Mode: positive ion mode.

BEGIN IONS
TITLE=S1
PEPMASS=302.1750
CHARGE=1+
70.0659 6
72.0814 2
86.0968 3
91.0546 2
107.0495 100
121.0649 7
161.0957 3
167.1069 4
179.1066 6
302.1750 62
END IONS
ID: Fragment formulas: 121.0649 C8H9O+, 107.0495 C7H7O+. Ion formula C18H24NO3+; adduct and structure open. Estimated probability 1.00. Energy setting: 27.5.

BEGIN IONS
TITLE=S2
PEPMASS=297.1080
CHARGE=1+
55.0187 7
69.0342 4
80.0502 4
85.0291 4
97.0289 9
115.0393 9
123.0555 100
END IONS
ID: Fragments: 123.0555 C6H7N2O+, 115.0393 C5H7O3+, 97.0289 C5H5O2+, 80.0502 C5H6N+, 69.0342 C4H5O+, 55.0187 C3H3O+. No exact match. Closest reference: Nicotinamide riboside, NC(=O)c1ccc[n+](C2OC(CO)C(O)C2O)c1 ([M]+ 255.0975), shifted by +42.0106 (+C2H2O). Ion formula C13H17N2O6+. The formula is firmer than the structure. Energy setting: 27.5.

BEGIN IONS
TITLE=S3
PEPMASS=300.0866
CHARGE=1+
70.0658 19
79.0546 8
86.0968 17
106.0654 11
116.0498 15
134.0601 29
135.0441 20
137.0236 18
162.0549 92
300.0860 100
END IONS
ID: Main product ions: 162.0549 C9H8NO2+, 134.0601 C8H8NO+. Ion C16H14NO5+, likely [M+H]+ of C16H13NO5; structure open. Estimated probability 0.80. Energy setting: 27.5.
Ranked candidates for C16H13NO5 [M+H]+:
- 0.13 O=C(C1=NCCc2cc(O)c(O)cc21)c1ccc(O)c(O)c1 (in silico)
- 0.87 none of these

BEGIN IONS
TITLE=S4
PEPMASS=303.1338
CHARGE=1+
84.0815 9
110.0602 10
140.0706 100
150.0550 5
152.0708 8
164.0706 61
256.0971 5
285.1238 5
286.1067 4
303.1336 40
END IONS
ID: Main product ions: 164.0706 C9H10NO2+, 140.0706 C7H10NO2+, 110.0602 C6H8NO+. Ion C16H19N2O4+, likely [M+H]+ of C16H18N2O4; structure open. Estimated probability 0.96. Energy setting: 27.5.
Ranked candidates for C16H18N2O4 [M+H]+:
- 0.41 Cc1ncc(CO)c(C2NCCc3cc(O)c(O)cc32)c1O
- 0.04 Cc1cc(O)c(C2NCCc3cc(O)c(O)cc32)c(=O)n1C (in silico)
- 0.55 none of these

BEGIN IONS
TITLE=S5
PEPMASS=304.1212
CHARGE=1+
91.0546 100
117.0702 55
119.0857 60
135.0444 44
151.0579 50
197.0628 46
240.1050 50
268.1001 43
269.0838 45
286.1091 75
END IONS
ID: Fragment formulas: 151.0579 C9H11S+, 119.0857 C9H11+, 117.0702 C9H9+, 91.0546 C7H7+. Ion C13H22NO5S+, likely [M+H]+ of C13H21NO5S; structure open. Estimated probability 0.95. Energy setting: 27.5.

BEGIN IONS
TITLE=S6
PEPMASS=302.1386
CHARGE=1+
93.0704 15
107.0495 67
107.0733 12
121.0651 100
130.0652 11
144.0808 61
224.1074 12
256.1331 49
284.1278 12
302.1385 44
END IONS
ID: Main product ions: 144.0808 C10H10N+, 121.0651 C8H9O+, 107.0495 C7H7O+. Ion C17H20NO4+, likely [M+H]+ of C17H19NO4; structure open. Estimated probability 0.99. Energy setting: 27.5.

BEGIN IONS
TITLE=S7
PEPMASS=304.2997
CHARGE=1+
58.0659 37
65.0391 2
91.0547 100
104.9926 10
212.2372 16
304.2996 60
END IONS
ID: Fragment formulas: 212.2372 C14H30N+, 91.0547 C7H7+, 58.0659 C3H8N+. Benzododecinium, CCCCCCCCCCCC[N+](C)(C)Cc1ccccc1 or a close isomer (C21H38N, [M]+). Likely class: Benzene and substituted derivatives. Estimated probability 0.97. Energy setting: 27.5.
Ranked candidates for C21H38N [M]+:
- 0.97 Benzododecinium, CCCCCCCCCCCC[N+](C)(C)Cc1ccccc1
- 0.03 none of these

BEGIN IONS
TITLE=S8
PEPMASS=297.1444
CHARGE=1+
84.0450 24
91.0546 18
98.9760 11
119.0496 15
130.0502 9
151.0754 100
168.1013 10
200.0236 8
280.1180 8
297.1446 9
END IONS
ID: Assigned ions: 280.1180 C14H18NO5+, 151.0754 C9H11O2+, 130.0502 C5H8NO3+, 119.0496 C8H7O+, 91.0546 C7H7+, 84.0450 C4H6NO+. Ion C14H21N2O5+, likely [M+H]+ of C14H20N2O5; structure open. Likely class: Carboxylic acids and derivatives. Estimated probability 0.96. Energy setting: 27.5.
Ranked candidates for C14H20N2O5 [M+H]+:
- 0.13 COc1cc(CCNC(=O)CCC(N)C(=O)O)ccc1O (in silico)
- 0.10 COc1cc(CCNC(CCC(N)=O)C(=O)O)ccc1O (in silico)
- 0.77 none of these

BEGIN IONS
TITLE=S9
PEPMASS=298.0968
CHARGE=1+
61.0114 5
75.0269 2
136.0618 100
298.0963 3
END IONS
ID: Characteristic ions: 136.0618 protonated adenine. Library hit: 5'-methylthioadenosine; C11H15N5O3S; [M+H]+; CSCC1OC(n2cnc3c(N)ncnc32)C(O)C1O. No standard was run, so an isomer is possible. (Nucleosides, nucleotides, and analogues / 5-deoxyribonucleosides). Energy setting: 27.5.

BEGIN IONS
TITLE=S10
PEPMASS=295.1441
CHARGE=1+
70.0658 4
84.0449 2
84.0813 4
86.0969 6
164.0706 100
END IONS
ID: Peaks explained: 164.0706 C9H10NO2+, 86.0969 C5H12N+, 70.0658 C4H8N+. Ion C18H19N2O2+, likely [M+H]+ of C18H18N2O2; structure open. Estimated probability 0.73. Energy setting: 27.5.

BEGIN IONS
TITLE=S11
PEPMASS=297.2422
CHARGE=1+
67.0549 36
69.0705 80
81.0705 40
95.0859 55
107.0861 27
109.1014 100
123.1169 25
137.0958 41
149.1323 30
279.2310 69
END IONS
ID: Assigned ions: 109.1014 C8H13+, 69.0705 C5H9+. Ion formula C18H33O3+; adduct and structure open. Estimated probability 1.00. Energy setting: 27.5.

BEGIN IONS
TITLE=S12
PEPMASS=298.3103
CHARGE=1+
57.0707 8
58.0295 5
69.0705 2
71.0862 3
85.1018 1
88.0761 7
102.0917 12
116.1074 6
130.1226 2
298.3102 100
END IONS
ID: Ion C19H40NO+, likely [M+H]+ of C19H39NO; structure open. Likely class: Fatty Acyls. Estimated probability 0.98. Energy setting: 27.5.
Ranked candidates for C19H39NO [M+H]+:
- 0.49 N-methyloctadecanamide, CCCCCCCCCCCCCCCCCC(=O)NC
- 0.07 nonadecanamide, CCCCCCCCCCCCCCCCCCC(N)=O
- 0.44 none of these

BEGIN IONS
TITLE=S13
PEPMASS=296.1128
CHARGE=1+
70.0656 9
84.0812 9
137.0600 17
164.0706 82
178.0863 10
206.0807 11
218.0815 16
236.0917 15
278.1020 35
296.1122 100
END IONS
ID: Fragment formulas: 218.0815 C12H12NO3+, 164.0706 C9H10NO2+, 137.0600 C8H9O2+. Ion formula C14H18NO6+; adduct and structure open. Estimated probability 0.98. Energy setting: 27.5.

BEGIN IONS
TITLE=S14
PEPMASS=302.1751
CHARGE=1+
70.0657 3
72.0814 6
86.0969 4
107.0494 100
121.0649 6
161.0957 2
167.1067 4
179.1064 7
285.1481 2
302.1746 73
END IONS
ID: Assigned ions: 179.1064 C11H15O2+, 121.0649 C8H9O+, 107.0494 C7H7O+, 72.0814 C4H10N+. Ion formula C18H24NO3+; adduct and structure open. Estimated probability 1.00. Energy setting: 27.5.

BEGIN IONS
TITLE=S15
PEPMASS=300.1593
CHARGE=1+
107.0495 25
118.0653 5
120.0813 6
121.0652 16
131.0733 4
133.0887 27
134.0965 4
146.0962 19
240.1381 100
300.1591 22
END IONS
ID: Peaks explained: 240.1381 C16H18NO+, 146.0962 C10H12N+, 107.0495 C7H7O+. Ion C18H22NO3+, likely [M+H]+ of C18H21NO3; structure open. Estimated probability 0.92. Energy setting: 27.5.

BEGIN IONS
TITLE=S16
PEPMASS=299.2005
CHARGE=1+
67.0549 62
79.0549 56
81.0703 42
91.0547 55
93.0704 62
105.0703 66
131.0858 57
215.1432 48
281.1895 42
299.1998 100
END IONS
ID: Fragments: 131.0858 C10H11+, 105.0703 C8H9+, 93.0704 C7H9+, 91.0547 C7H7+, 79.0549 C6H7+, 67.0549 C5H7+. Ion formula C20H27O2+; adduct and structure open. Estimated probability 1.00. Energy setting: 27.5.

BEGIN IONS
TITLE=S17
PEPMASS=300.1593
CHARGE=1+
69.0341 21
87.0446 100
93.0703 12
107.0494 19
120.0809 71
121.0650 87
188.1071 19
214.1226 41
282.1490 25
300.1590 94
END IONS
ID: Fragments: 214.1226 C14H16NO+, 121.0650 C8H9O+, 120.0809 C8H10N+, 87.0446 C4H7O2+. Ion C18H22NO3+, likely [M+H]+ of C18H21NO3; structure open. Estimated probability 0.99. Energy setting: 27.5.

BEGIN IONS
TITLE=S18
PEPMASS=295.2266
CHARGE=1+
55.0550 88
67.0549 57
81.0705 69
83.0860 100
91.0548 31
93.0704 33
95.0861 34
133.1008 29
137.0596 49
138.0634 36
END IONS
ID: Main product ions: 83.0860 C6H11+, 81.0705 C6H9+, 67.0549 C5H7+, 55.0550 C4H7+. Ion formula C18H31O3+; adduct and structure open. Estimated probability 1.00. Energy setting: 27.5.

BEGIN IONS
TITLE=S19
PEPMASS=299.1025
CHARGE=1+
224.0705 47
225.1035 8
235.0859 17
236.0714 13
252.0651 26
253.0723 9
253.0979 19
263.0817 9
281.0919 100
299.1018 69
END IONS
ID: Peaks explained: 281.0919 C16H13N2O3+, 263.0817 C16H11N2O2+, 253.0979 C15H13N2O2+, 236.0714 C15H10NO2+, 225.1035 C14H13N2O+, 224.0705 C14H10NO2+. Ion C16H15N2O4+, likely [M+H]+ of C16H14N2O4; structure open. Estimated probability 0.94. Energy setting: 27.5.

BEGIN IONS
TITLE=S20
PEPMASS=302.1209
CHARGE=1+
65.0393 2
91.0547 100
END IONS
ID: Ion formula C17H20NO2S+; adduct and structure open. Estimated probability 0.99. Energy setting: 27.5.

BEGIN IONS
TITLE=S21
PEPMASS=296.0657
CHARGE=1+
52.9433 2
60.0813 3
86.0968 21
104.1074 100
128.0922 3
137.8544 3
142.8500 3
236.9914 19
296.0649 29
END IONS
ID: Assigned ions: 104.1074 C5H14NO+, 86.0968 C5H12N+. Glycero-3-phosphocholine, C[N+](C)(C)CCOP(=O)([O-])OCC(O)CO; C8H20NO6P, [M+K]+. No standard was run. Likely class: Glycerophospholipids. Estimated probability 0.95. Energy setting: 27.5.
Ranked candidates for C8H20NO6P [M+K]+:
- 0.95 Glycero-3-phosphocholine, C[N+](C)(C)CCOP(=O)([O-])OCC(O)CO
- 0.05 none of these

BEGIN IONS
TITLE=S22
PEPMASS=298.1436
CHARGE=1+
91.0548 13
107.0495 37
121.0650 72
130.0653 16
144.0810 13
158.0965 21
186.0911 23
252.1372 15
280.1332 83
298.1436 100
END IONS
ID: Fragments: 280.1332 C18H18NO2+, 186.0911 C12H12NO+, 158.0965 C11H12N+, 130.0653 C9H8N+, 121.0650 C8H9O+, 107.0495 C7H7O+. Ion formula C18H20NO3+; adduct and structure open. Estimated probability 0.99. Energy setting: 27.5.

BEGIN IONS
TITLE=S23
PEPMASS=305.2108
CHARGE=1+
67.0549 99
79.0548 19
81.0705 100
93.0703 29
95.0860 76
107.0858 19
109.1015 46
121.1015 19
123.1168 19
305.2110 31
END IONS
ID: Fragments: 121.1015 C9H13+, 109.1015 C8H13+, 95.0860 C7H11+, 93.0703 C7H9+, 81.0705 C6H9+, 67.0549 C5H7+. Ion formula C19H29O3+; adduct and structure open. Estimated probability 1.00. Energy setting: 27.5.

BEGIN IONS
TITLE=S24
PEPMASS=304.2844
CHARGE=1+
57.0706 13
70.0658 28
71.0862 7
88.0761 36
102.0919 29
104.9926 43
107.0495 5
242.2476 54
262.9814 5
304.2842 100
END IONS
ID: Fragment formulas: 242.2476 C15H32NO+, 71.0862 C5H11+, 57.0706 C4H9+. Ion formula C17H38NO3+; adduct and structure open. Estimated probability 1.00. Energy setting: 27.5.

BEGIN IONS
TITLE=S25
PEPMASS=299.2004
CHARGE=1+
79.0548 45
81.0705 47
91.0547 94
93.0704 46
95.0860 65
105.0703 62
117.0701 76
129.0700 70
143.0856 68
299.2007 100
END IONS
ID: Fragment formulas: 117.0701 C9H9+, 91.0547 C7H7+. Ion formula C20H27O2+; adduct and structure open. Estimated probability 1.00. Energy setting: 27.5.

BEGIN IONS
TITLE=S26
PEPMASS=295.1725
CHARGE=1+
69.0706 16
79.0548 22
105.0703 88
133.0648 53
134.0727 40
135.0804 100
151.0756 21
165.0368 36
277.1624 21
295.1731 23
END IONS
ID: Main product ions: 165.0368 C9H9OS+, 151.0756 C9H11O2+, 135.0804 C9H11O+, 133.0648 C9H9O+, 105.0703 C8H9+, 79.0548 C6H7+. Best ion formula, uncertain: C17H27O2S+. Estimated probability 0.79. Energy setting: 27.5.

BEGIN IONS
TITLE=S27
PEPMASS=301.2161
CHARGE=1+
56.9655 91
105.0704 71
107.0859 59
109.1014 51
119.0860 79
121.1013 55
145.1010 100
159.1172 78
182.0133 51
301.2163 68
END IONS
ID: Ion formula C20H29O2+; adduct and structure open. Estimated probability 1.00. Energy setting: 27.5.

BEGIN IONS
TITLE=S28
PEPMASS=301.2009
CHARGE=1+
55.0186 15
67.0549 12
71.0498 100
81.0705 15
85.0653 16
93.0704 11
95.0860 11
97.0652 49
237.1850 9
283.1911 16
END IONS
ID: Fragments: 283.1911 C16H27O4+, 97.0652 C6H9O+, 85.0653 C5H9O+, 71.0498 C4H7O+. Ion C16H29O5+, likely [M+H]+ of C16H28O5; structure open. Estimated probability 0.84. Energy setting: 27.5.
Ranked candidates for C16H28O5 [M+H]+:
- 0.12 CC(=O)C=CCCCCC(C)OC1OC(C)C(O)CC1O
- 0.06 CCCC(=O)C=CCCC(C)OC1OC(C)C(O)CC1O
- 0.05 CC(CCCCCC=CC(=O)O)OC1CCC(O)C(C)O1 (in silico)
- 0.04 CC(CCC=CC(=O)C(C)C)OC1OC(C)C(O)CC1O
- 0.73 none of these

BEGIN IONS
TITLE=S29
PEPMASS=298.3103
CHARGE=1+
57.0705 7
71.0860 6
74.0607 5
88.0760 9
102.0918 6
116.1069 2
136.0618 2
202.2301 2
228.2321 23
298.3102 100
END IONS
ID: Fragment formulas: 228.2321 C14H30NO+, 88.0760 C4H10NO+, 57.0705 C4H9+. Ion C19H40NO+, likely [M+H]+ of C19H39NO; structure open. Likely class: Fatty Acyls. Estimated probability 1.00. Energy setting: 27.5.

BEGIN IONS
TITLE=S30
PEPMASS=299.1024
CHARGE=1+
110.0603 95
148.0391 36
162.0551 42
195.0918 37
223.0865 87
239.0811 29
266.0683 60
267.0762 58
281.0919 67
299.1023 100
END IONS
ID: Assigned ions: 281.0919 C16H13N2O3+, 267.0762 C15H11N2O3+, 223.0865 C14H11N2O+, 110.0603 C6H8NO+. Formula only (level 4): C16H14N2O4, [M+H]+. Energy setting: 27.5.

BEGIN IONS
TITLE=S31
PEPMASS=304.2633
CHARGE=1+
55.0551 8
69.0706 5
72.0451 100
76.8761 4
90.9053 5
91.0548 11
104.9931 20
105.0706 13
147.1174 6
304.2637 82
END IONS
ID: Ion C20H34NO+, likely [M+H]+ of C20H33NO; structure open. Estimated probability 0.95. Energy setting: 27.5.

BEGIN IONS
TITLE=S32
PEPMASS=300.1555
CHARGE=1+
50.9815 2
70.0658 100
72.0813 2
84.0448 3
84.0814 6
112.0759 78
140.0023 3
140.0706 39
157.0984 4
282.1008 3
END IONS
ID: Main product ions: 140.0706 C7H10NO2+, 112.0759 C6H10NO+, 84.0814 C5H10N+, 70.0658 C4H8N+. Ion C13H22N3O5+, likely [M+H]+ of C13H21N3O5; structure open. Likely class: Carboxylic acids and derivatives. Estimated probability 0.97. Energy setting: 27.5.
Ranked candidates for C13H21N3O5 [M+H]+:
- 0.20 COC(=O)C(CCC(N)=O)NC(=O)C1CCCN1C(C)=O (in silico)
- 0.80 none of these

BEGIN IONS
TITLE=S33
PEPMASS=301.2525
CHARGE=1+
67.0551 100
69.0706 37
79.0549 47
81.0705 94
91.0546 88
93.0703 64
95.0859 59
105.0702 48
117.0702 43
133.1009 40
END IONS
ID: Peaks explained: 91.0546 C7H7+, 81.0705 C6H9+, 67.0551 C5H7+. Ion formula C21H33O+; adduct and structure open. Estimated probability 0.99. Energy setting: 27.5.

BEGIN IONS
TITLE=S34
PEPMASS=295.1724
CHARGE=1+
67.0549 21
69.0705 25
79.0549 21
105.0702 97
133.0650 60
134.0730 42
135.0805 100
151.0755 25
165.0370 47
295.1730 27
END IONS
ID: Fragments: 135.0805 C9H11O+, 105.0702 C8H9+. Ion formula C17H27O2S+; adduct and structure open. Estimated probability 0.91. Energy setting: 27.5.

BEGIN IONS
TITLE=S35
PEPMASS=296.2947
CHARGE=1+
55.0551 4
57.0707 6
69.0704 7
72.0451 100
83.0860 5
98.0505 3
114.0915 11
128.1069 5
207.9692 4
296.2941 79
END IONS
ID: Main product ions: 114.0915 C6H12NO+, 72.0451 C3H6NO+. Ion C19H38NO+, likely [M+H]+ of C19H37NO; structure open. Estimated probability 0.95. Energy setting: 27.5.

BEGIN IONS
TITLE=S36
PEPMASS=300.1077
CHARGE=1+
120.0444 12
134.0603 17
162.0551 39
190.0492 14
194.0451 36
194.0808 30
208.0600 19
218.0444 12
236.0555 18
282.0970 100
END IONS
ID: Assigned ions: 282.0970 C13H16NO6+, 194.0808 C10H12NO3+, 194.0451 C9H8NO4+, 162.0551 C9H8NO2+. Ion C13H18NO7+, likely [M+H]+ of C13H17NO7; structure open. Estimated probability 0.96. Energy setting: 27.5.

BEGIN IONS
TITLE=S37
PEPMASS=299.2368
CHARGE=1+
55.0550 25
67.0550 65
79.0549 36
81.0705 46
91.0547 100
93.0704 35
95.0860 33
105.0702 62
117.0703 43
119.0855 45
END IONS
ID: Ion formula C21H31O+; adduct and structure open. Estimated probability 1.00. Energy setting: 27.5.

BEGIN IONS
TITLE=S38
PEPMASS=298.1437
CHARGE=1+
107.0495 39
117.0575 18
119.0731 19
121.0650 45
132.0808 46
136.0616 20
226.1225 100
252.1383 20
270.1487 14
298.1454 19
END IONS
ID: Peaks explained: 226.1225 C15H16NO+, 132.0808 C9H10N+, 121.0650 C8H9O+, 107.0495 C7H7O+. Ion C18H20NO3+, likely [M+H]+ of C18H19NO3; structure open. Estimated probability 0.72. Energy setting: 27.5.

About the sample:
Organism listed for the study: Marchantia polymorpha
Instrument: Q Exactive
Project: Reference metabolome of Marchantia polymorpha, several tissues, redundant spectra removed
